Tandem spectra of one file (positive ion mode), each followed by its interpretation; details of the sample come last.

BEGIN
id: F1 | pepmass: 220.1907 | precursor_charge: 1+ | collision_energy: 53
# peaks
> mass=62.9291, height=44
> mass=69.0700, height=23 [C5H9+]
> mass=83.0855, height=36 [C6H11+]
> mass=121.9664, height=18
> mass=139.1231, height=22
> mass=144.9822, height=22
> mass=149.1326, height=100 [C11H17+ (H9NO3 lost)]
> mass=167.1430, height=84 [C11H19O+ (2 H2O + NH3 lost)]
> mass=172.9521, height=29
> mass=185.1535, height=62 [C11H21O2+ (H2O + NH3 lost)]
> mass=187.8826, height=23
> mass=195.9349, height=18
> mass=197.9315, height=18
> mass=210.8989, height=16
END
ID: Ion C11H26NO3+, likely [M+NH4]+ of C11H22O3; structure open. Elutes at 25.1 min.
Possible structures for C11H22O3 [M+NH4]+ (probability): 10-hydroxyundecanoic acid, CC(O)CCCCCCCCC(=O)O 16%; 11-hydroxyundecanoic acid, O=C(O)CCCCCCCCCCO 11%; other 73%

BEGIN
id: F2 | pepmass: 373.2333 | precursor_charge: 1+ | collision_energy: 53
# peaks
> mass=55.0545, height=17 [C4H7+]
> mass=100.1122, height=35 [C6H14N+]
> mass=111.0442, height=17 [C6H7O2+]
> mass=128.0707, height=20 [C6H10NO2+]
> mass=140.0705, height=9 [C7H10NO2+]
> mass=182.1540, height=47 [C11H20NO+]
> mass=210.1488, height=100 [C12H20NO2+]
> mass=211.1521, height=12
> mass=228.1592, height=31 [C12H22NO3+]
> mass=337.2120, height=51 [C18H29N2O4+ (2 H2O lost)]
> mass=338.2153, height=9
> mass=355.2224, height=68 [C18H31N2O5+ (H2O lost)]
> mass=356.2255, height=14
> mass=373.2330, height=34 [precursor]
END
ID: The ion is C18H33N2O6+. Elutes at 25.0 min.

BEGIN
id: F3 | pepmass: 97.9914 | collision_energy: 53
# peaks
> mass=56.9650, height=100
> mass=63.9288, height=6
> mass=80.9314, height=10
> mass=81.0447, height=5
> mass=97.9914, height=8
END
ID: Not annotated. Elutes at 25.0 min.

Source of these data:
MS platform: Thermo Q Exactive Orbitrap
Run type: pooled QC
Method: MS/MS positive mode
Run details: material: Cultured cells; chromatography: HILIC; SeQuant ZIC-pHILIC (150 x 4.2 mm, 5 um)
Study: Chemoresistant Cancer Cell Lines are Characterized by Migratory, Amino Acid Metabolism, Protein Catabolism and IFN1 Signalling Perturbations
